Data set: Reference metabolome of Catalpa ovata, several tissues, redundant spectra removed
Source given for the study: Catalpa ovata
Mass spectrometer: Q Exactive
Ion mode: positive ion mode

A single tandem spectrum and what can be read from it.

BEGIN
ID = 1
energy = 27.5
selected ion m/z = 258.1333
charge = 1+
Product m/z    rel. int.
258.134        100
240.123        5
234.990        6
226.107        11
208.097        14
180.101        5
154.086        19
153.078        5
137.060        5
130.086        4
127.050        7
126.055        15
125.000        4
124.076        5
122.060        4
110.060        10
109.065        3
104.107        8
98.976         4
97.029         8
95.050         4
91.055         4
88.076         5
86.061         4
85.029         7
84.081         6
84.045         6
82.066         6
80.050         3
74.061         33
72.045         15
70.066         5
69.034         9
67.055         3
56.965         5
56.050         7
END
Peaks explained: 226.107 C11H16NO4+, 208.097 C11H14NO3+, 154.086 C8H12NO2+, 126.055 C6H8NO2+, 74.061 C3H8NO+, 72.045 C3H6NO+. Ion formula C12H20NO5+; adduct and structure open.
